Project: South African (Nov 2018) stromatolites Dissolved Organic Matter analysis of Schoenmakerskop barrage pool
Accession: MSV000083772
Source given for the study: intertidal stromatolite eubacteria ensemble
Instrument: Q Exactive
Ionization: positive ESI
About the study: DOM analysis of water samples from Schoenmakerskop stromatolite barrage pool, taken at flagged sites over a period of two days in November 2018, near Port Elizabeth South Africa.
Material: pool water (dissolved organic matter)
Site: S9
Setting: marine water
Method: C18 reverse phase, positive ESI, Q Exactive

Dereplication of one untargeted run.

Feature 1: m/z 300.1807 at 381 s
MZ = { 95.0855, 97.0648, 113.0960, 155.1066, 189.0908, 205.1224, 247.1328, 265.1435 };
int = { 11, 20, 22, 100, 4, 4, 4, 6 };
ann = ["C7H11+", "C6H9O+", "C7H13O+", "C9H15O2+", "C12H13O2+", "C13H17O2+ (loss of C2H9NO3)", "C15H19O3+ (loss of 2 H2O + NH3)", "C15H21O4+ (loss of H2O + NH3)"]
Assignment: The ion is C15H26NO5+.

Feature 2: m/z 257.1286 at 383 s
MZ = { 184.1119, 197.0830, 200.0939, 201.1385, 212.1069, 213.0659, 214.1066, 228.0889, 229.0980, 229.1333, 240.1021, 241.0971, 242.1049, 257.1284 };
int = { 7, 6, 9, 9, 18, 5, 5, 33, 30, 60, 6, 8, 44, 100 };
ann = ["C13H14N+ (loss of C2H3NO2)", "C13H11NO+•", "C12H12N2O+•", "C13H17N2+ (loss of C2O2)", "C14H14NO+ (loss of CH3NO)", "C12H9N2O2+ (loss of C3H8)", "", "C13H12N2O2+•", "C13H13N2O2+ (loss of C2H4)", "C14H17N2O+ (loss of CO)", "C15H14NO2+ (loss of NH3)", "C14H13N2O2+ (loss of CH4)", "C14H14N2O2+•", "C15H17N2O2+ (precursor)"]
Assignment: The ion is C15H17N2O2+.

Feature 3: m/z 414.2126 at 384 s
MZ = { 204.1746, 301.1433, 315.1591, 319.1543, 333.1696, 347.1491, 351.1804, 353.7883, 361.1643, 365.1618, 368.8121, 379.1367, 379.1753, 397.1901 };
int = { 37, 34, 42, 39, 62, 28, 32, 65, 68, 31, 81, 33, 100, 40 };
ann = ["C14H22N+", "C18H21O4+", "C19H23O4+ (loss of CH9NO4)", "C18H23O5+ (loss of C2H9NO3)", "C19H25O5+ (loss of CH7NO3)", "C19H23O6+ (loss of CH9NO2)", "C19H27O6+ (loss of CH5NO2)", "", "C20H25O6+ (loss of 2 H2O + NH3)", "", "", "", "C20H27O7+ (loss of H2O + NH3)", ""]
Assignment: The ion is C20H32NO8+.

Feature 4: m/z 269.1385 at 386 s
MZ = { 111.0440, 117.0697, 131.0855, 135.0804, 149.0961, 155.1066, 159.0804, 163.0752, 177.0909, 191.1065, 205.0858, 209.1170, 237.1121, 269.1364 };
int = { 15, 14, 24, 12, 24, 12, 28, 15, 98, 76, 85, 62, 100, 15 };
ann = ["C6H7O2+", "C9H9+", "C10H11+", "C9H11O+", "C10H13O+", "C9H15O2+", "C11H11O+", "C10H11O2+", "C11H13O2+ (loss of C3H8O3)", "C12H15O2+ (loss of C2H6O3)", "C12H13O3+ (loss of C2H8O2)", "C12H17O3+ (loss of C2H4O2)", "C13H17O4+ (loss of CH4O)", "C14H21O5+ (precursor)"]
Assignment: C14H21O5+; most likely C14H20O5 as [M+H]+. No structure assigned.

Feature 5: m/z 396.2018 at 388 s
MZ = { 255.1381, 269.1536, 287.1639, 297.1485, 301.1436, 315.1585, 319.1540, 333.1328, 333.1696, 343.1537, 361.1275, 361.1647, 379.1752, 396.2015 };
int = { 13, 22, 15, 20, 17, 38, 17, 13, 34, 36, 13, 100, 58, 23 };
ann = ["C17H19O2+", "C18H21O2+", "C18H23O3+", "C19H21O3+ (loss of CH9NO4)", "C18H21O4+ (loss of C2H9NO3)", "C19H23O4+ (loss of CH7NO3)", "C18H23O5+ (loss of C2H7NO2)", "C18H21O6+ (loss of C2H9NO)", "C19H25O5+ (loss of CH5NO2)", "C20H23O5+ (loss of 2 H2O + NH3)", "", "C20H25O6+ (loss of H2O + NH3)", "C20H27O7+ (loss of NH3)", "C20H30NO7+ (precursor)"]
Assignment: C20H30NO7+; most likely C20H26O7 as [M+NH4]+. No structure assigned.

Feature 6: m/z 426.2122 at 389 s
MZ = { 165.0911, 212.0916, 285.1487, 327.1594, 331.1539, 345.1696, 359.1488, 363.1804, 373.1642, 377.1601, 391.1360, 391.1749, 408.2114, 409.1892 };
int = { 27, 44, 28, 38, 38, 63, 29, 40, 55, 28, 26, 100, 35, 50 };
ann = ["C10H13O2+", "C10H14NO4+", "C18H21O3+", "C20H23O4+ (loss of CH9NO4)", "C19H23O5+ (loss of C2H9NO3)", "C20H25O5+ (loss of CH7NO3)", "C20H23O6+ (loss of CH9NO2)", "C20H27O6+ (loss of CH5NO2)", "C21H25O6+ (loss of 2 H2O + NH3)", "C20H25O7+ (loss of CH7NO)", "", "C21H27O7+ (loss of H2O + NH3)", "", ""]
Assignment: The ion is C21H32NO8+.

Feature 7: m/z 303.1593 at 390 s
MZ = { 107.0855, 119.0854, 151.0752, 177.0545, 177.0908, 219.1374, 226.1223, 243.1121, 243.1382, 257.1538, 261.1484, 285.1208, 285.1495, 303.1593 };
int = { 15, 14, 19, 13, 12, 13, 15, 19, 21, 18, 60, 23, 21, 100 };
ann = ["C8H11+", "C9H11+", "C9H11O2+", "C10H9O3+", "C11H13O2+", "C14H19O2+ (loss of C4H4O2)", "", "", "C16H19O2+ (loss of C2H4O2)", "C17H21O2+ (loss of CH2O2)", "C16H21O3+ (loss of C2H2O)", "", "", "C18H23O4+ (precursor)"]
Assignment: The ion is C18H23O4+.

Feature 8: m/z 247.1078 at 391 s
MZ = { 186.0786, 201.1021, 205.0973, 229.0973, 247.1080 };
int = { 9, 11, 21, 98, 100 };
ann = ["", "C12H13N2O+ (loss of CH2O2)", "C11H13N2O2+ (loss of C2H2O)", "C13H13N2O2+ (loss of H2O)", "C13H15N2O3+ (precursor)"]
Assignment: C13H15N2O3+; most likely C13H14N2O3 as [M+H]+. No structure assigned.

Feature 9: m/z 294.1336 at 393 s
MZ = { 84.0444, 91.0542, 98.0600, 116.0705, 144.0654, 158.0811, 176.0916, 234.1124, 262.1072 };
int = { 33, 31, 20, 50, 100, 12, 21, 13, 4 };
ann = ["C4H6NO+", "C7H7+", "C5H8NO+", "C5H10NO2+", "C6H10NO3+", "C7H12NO3+", "C7H14NO4+", "C13H16NO3+ (loss of C2H4O2)", "C14H16NO4+ (loss of CH4O)"]
Assignment: The ion is C15H20NO5+. Class: Carboxylic acids and derivatives.

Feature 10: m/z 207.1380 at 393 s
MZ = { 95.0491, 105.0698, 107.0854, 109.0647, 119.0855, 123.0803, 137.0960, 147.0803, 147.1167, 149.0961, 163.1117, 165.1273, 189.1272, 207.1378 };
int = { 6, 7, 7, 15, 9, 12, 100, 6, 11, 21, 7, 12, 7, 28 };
ann = ["C6H7O+", "C8H9+", "C8H11+", "C7H9O+ (loss of C6H10O)", "C9H11+ (loss of C4H8O2)", "C8H11O+ (loss of C5H8O)", "C9H13O+ (loss of C4H6O)", "C10H11O+ (loss of C3H8O)", "C11H15+ (loss of C2H4O2)", "C10H13O+ (loss of C3H6O)", "C11H15O+ (loss of C2H4O)", "C11H17O+ (loss of C2H2O)", "C13H17O+ (loss of H2O)", "C13H19O2+ (precursor)"]
Assignment: The ion is C13H19O2+.

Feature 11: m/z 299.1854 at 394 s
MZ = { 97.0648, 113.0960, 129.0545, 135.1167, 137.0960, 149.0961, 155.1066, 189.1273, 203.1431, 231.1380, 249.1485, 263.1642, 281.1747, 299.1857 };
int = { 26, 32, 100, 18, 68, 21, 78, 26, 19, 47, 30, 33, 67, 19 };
ann = ["C6H9O+", "C7H13O+", "C6H9O3+", "C10H15+", "C9H13O+", "C10H13O+", "C9H15O2+", "C13H17O+", "C14H19O+ (loss of C2H8O4)", "C15H19O2+ (loss of CH8O3)", "C15H21O3+ (loss of CH6O2)", "C16H23O3+ (loss of 2 H2O)", "C16H25O4+ (loss of H2O)", "C16H27O5+ (precursor)"]
Assignment: The ion is C16H27O5+.

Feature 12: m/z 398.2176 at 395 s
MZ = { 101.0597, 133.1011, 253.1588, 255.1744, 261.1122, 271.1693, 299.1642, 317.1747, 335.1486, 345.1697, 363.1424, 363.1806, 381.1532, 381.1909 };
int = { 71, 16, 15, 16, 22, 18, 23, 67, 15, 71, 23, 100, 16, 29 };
ann = ["C5H9O2+", "C10H13+", "C18H21O+", "C18H23O+", "", "C18H23O2+", "C19H23O3+ (loss of CH9NO4)", "C19H25O4+ (loss of CH7NO3)", "C18H23O6+ (loss of C2H9NO)", "C20H25O5+ (loss of 2 H2O + NH3)", "", "C20H27O6+ (loss of H2O + NH3)", "", "C20H29O7+ (loss of NH3)"]
Assignment: C20H32NO7+; most likely C20H28O7 as [M+NH4]+. No structure assigned.

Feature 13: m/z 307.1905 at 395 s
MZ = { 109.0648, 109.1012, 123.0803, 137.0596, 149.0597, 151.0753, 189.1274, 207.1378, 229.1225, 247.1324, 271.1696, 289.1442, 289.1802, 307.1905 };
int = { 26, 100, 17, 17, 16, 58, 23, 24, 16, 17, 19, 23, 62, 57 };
ann = ["C7H9O+", "C8H13+", "C8H11O+", "C8H9O2+", "C9H9O2+", "C9H11O2+", "C13H17O+", "C13H19O2+", "C15H17O2+ (loss of C3H10O2)", "C15H19O3+ (loss of C3H8O)", "C18H23O2+ (loss of 2 H2O)", "", "C18H25O3+ (loss of H2O)", "C18H27O4+ (precursor)"]
Assignment: The ion is C18H27O4+.

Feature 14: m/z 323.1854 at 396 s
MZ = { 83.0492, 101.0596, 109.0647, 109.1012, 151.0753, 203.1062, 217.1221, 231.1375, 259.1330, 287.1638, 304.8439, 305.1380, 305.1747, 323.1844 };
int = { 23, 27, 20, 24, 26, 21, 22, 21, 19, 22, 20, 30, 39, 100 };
ann = ["C5H7O+", "C5H9O2+", "C7H9O+", "C8H13+", "C9H11O2+", "C13H15O2+", "C14H17O2+", "C15H19O2+ (loss of C3H8O3)", "C16H19O3+ (loss of C2H8O2)", "C18H23O3+ (loss of 2 H2O)", "", "", "C18H25O4+ (loss of H2O)", "C18H27O5+ (precursor)"]
Assignment: The ion is C18H27O5+.

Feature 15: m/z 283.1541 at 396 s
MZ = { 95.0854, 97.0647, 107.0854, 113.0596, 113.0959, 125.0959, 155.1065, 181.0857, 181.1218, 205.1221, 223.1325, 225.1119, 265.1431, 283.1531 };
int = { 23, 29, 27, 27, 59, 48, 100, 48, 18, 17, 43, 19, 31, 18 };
ann = ["C7H11+", "C6H9O+", "C8H11+", "C6H9O2+", "C7H13O+", "C8H13O+", "C9H15O2+", "C10H13O3+", "C11H17O2+", "C13H17O2+ (loss of C2H6O3)", "C13H19O3+ (loss of C2H4O2)", "C12H17O4+ (loss of C3H6O)", "C15H21O4+ (loss of H2O)", "C15H23O5+ (precursor)"]
Assignment: The ion is C15H23O5+.

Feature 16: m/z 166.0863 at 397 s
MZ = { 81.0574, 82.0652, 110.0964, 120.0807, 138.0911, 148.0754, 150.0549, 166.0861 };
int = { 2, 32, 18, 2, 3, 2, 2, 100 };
ann = ["", "C5H8N+ (loss of C4H4O2)", "C7H12N+ (loss of C2O2)", "C8H10N+ (loss of CH2O2)", "C8H12NO+ (loss of CO)", "C9H10NO+ (loss of H2O)", "C8H8NO2+ (loss of CH4)", "C9H12NO2+ (precursor)"]
Assignment: The ion is C9H12NO2+.

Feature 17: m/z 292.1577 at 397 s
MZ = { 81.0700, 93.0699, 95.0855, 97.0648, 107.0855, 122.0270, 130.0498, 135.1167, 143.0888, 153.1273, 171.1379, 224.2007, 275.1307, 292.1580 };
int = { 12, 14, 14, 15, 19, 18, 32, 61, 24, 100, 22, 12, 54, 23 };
ann = ["C6H9+", "C7H9+", "C7H11+", "C6H9O+", "C8H11+", "C3H8NO2S+", "C5H8NO3+", "C10H15+", "C8H15S+", "C10H17O+", "C10H19O2+", "", "C13H23O4S+ (loss of NH3)", "C13H26NO4S+ (precursor)"]
Assignment: C13H26NO4S+; most likely C13H25NO4S as [M+H]+. No structure assigned. Class: Carboxylic acids and derivatives.

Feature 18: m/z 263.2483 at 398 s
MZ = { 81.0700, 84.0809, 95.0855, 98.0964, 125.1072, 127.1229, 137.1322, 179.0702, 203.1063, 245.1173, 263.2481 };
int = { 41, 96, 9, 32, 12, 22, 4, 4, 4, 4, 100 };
ann = ["C6H9+", "C5H10N+", "C7H11+", "C6H12N+", "C7H13N2+", "C7H15N2+", "C10H17+", "", "", "", "C17H31N2+ (precursor)"]
Assignment: The ion is C17H31N2+.

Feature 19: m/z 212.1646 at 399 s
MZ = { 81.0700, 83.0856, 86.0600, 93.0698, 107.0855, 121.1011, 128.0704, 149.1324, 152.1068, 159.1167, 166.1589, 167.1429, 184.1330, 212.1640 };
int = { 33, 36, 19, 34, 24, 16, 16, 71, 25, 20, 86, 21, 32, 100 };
ann = ["C6H9+", "C6H11+", "C4H8NO+", "C7H9+", "C8H11+", "C9H13+ (loss of C3H9NO2)", "C6H10NO2+ (loss of C6H12)", "C11H17+ (loss of CH5NO2)", "C9H14NO+ (loss of C3H8O)", "C12H15+ (loss of 2 H2O + NH3)", "C11H20N+ (loss of CH2O2)", "C11H19O+ (loss of CH3NO)", "C10H18NO2+ (loss of C2H4)", "C12H22NO2+ (precursor)"]
Assignment: The ion is C12H22NO2+.

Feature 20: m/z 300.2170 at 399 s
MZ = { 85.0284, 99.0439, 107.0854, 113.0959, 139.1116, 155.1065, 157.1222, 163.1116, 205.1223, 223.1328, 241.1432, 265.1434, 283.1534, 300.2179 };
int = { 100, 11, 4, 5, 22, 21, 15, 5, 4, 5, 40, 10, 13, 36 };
ann = ["C4H5O2+", "C5H7O2+", "C8H11+", "C7H13O+", "C9H15O+", "C9H15O2+", "C9H17O2+", "C11H15O+", "C13H17O2+ (loss of C3H13NO2)", "C13H19O3+ (loss of C3H11NO)", "C13H21O4+ (loss of C3H9N)", "", "", "C16H30NO4+ (precursor)"]
Assignment: acylcarnitine; CAR 9:1; C16H29NO4; [M+H]+.

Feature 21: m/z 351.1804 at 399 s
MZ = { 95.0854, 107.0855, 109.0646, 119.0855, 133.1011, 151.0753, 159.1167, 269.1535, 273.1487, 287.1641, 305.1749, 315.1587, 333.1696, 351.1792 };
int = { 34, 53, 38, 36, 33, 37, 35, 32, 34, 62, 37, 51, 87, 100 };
ann = ["C7H11+", "C8H11+", "C7H9O+", "C9H11+", "C10H13+", "C9H11O2+", "C12H15+", "C18H21O2+ (loss of CH6O4)", "C17H21O3+ (loss of C2H6O3)", "C18H23O3+ (loss of CH2O2 + H2O)", "C18H25O4+ (loss of CH2O2)", "C19H23O4+ (loss of 2 H2O)", "C19H25O5+ (loss of H2O)", "C19H27O6+ (precursor)"]
Assignment: C19H27O6+; most likely C19H26O6 as [M+H]+. No structure assigned.

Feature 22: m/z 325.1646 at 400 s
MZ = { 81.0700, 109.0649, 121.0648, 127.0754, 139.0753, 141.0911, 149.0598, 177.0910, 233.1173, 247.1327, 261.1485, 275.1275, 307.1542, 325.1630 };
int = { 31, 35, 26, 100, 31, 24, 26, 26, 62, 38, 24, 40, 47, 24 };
ann = ["C6H9+", "C7H9O+", "C8H9O+", "C7H11O2+", "C8H11O2+", "C8H13O2+", "C9H9O2+", "C11H13O2+", "C14H17O3+ (loss of C3H8O3)", "C15H19O3+ (loss of C2H6O3)", "C16H21O3+ (loss of CH2O2 + H2O)", "C16H19O4+ (loss of CH6O2)", "C17H23O5+ (loss of H2O)", "C17H25O6+ (precursor)"]
Assignment: C17H25O6+; most likely C17H24O6 as [M+H]+. No structure assigned.

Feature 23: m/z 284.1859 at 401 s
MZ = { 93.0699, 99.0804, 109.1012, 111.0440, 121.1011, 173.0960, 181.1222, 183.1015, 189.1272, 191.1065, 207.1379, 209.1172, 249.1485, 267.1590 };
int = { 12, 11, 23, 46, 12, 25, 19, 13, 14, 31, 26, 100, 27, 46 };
ann = ["C7H9+", "C6H11O+", "C8H13+", "C6H7O2+", "C9H13+", "C12H13O+", "C11H17O2+", "C10H15O3+", "C13H17O+ (loss of C2H9NO3)", "C12H15O2+ (loss of C3H11NO2)", "C13H19O2+ (loss of C2H7NO2)", "C12H17O3+ (loss of C3H9NO)", "C15H21O3+ (loss of H2O + NH3)", "C15H23O4+ (loss of NH3)"]
Assignment: C15H26NO4+; most likely C15H22O4 as [M+NH4]+. No structure assigned.

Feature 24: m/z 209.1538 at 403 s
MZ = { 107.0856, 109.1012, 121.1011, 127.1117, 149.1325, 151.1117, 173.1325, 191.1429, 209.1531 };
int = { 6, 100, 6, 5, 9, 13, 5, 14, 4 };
ann = ["C8H11+", "C8H13+", "C9H13+ (loss of C4H8O2)", "C8H15O+ (loss of C5H6O)", "C11H17+ (loss of C2H4O2)", "C10H15O+ (loss of C3H6O)", "C13H17+ (loss of 2 H2O)", "C13H19O+ (loss of H2O)", "C13H21O2+ (precursor)"]
Assignment: The ion is C13H21O2+.

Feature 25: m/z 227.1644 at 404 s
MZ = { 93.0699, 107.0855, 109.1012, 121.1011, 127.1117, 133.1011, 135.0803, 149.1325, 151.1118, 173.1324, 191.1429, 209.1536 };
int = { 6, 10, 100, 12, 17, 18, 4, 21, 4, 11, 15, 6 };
ann = ["C7H9+", "C8H11+", "C8H13+", "C9H13+", "C8H15O+", "C10H13+ (loss of C3H10O3)", "", "C11H17+ (loss of C2H6O3)", "C10H15O+ (loss of C3H8O2)", "C13H17+ (loss of 3 H2O)", "C13H19O+ (loss of 2 H2O)", "C13H21O2+ (loss of H2O)"]
Assignment: C13H23O3+; most likely C13H22O3 as [M+H]+. No structure assigned.

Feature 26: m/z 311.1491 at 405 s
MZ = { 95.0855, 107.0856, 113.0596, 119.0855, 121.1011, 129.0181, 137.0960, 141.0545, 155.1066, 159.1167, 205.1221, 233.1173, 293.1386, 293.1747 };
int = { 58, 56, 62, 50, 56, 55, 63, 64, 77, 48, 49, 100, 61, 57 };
ann = ["C7H11+", "C8H11+", "C6H9O2+", "C9H11+", "C9H13+", "C5H5O4+", "C9H13O+", "C7H9O3+", "C9H15O2+", "C12H15+", "C13H17O2+", "C14H17O3+ (loss of C2H6O3)", "C16H21O5+ (loss of H2O)", ""]
Assignment: C16H23O6+; most likely C16H22O6 as [M+H]+. No structure assigned.

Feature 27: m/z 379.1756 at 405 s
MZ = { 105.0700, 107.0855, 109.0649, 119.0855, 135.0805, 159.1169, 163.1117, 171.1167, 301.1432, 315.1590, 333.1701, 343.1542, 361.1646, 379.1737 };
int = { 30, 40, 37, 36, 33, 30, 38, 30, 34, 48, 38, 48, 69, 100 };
ann = ["C8H9+", "C8H11+", "C7H9O+", "C9H11+", "C9H11O+", "C12H15+", "C11H15O+", "C13H15+", "C18H21O4+ (loss of C2H6O3)", "C19H23O4+ (loss of CH2O2 + H2O)", "C19H25O5+ (loss of CH2O2)", "C20H23O5+ (loss of 2 H2O)", "C20H25O6+ (loss of H2O)", "C20H27O7+ (precursor)"]
Assignment: The ion is C20H27O7+.

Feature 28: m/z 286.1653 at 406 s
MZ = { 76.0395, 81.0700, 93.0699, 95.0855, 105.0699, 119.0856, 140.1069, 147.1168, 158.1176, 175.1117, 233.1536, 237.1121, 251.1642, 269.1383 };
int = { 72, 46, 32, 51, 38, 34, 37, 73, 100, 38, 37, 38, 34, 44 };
ann = ["", "C6H9+", "C7H9+", "C7H11+", "C8H9+", "C9H11+", "", "C11H15+", "C8H16NO2+", "C12H15O+", "", "C13H17O4+ (loss of CH7NO)", "", "C14H21O5+ (loss of NH3)"]
Assignment: Best ion formula, uncertain: C14H24NO5+.

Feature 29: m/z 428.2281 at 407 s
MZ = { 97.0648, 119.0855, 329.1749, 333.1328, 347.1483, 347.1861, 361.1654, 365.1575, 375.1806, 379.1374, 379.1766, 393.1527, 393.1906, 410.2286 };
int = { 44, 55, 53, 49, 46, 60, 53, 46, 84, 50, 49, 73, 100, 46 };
ann = ["C6H9O+", "C9H11+", "C20H25O4+ (loss of CH9NO4)", "C18H21O6+ (loss of C3H13NO2)", "C19H23O6+ (loss of C2H11NO2)", "C20H27O5+ (loss of CH7NO3)", "C20H25O6+ (loss of CH9NO2)", "", "C21H27O6+ (loss of 2 H2O + NH3)", "", "", "", "C21H29O7+ (loss of H2O + NH3)", ""]
Assignment: C21H34NO8+; most likely C21H30O8 as [M+NH4]+. No structure assigned.

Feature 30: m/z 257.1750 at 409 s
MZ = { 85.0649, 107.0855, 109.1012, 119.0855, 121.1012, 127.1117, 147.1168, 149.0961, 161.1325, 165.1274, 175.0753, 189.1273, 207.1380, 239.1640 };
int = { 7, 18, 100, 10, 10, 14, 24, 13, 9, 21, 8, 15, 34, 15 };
ann = ["C5H9O+", "C8H11+", "C8H13+", "C9H11+", "C9H13+", "C8H15O+", "C11H15+", "", "C12H17+ (loss of C2H8O4)", "C11H17O+ (loss of C3H8O3)", "", "C13H17O+ (loss of CH8O3)", "C13H19O2+ (loss of CH6O2)", "C14H23O3+ (loss of H2O)"]
Assignment: C14H25O4+; most likely C14H24O4 as [M+H]+. No structure assigned.

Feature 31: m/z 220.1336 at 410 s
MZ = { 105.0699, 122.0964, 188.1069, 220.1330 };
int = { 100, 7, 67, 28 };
ann = ["C8H9+", "C8H12N+ (loss of C5H6O2)", "C12H14NO+ (loss of CH4O)", "C13H18NO2+ (precursor)"]
Assignment: C13H18NO2+; most likely C13H17NO2 as [M+H]+. No structure assigned.

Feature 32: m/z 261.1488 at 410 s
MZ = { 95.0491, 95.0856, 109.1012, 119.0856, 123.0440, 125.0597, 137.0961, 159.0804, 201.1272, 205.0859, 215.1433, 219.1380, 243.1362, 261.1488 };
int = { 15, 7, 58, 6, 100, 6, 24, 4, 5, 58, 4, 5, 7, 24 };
ann = ["C6H7O+", "C7H11+", "C8H13+", "C9H11+", "C7H7O2+", "C7H9O2+", "C9H13O+", "C11H11O+", "C14H17O+ (loss of C2H4O2)", "C12H13O3+ (loss of C4H8)", "C15H19O+ (loss of CH2O2)", "C14H19O2+ (loss of C2H2O)", "", "C16H21O3+ (precursor)"]
Assignment: The ion is C16H21O3+.

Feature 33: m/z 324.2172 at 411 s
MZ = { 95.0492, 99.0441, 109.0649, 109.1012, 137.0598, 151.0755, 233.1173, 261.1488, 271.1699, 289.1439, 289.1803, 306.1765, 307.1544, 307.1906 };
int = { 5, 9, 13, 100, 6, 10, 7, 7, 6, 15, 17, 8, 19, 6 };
ann = ["C6H7O+", "C5H7O2+", "C7H9O+", "C8H13+", "C8H9O2+", "C9H11O2+", "", "C16H21O3+ (loss of C2H9NO)", "C18H23O2+ (loss of 2 H2O + NH3)", "", "C18H25O3+ (loss of H2O + NH3)", "", "", "C18H27O4+ (loss of NH3)"]
Assignment: C18H30NO4+; most likely C18H26O4 as [M+NH4]+. No structure assigned.
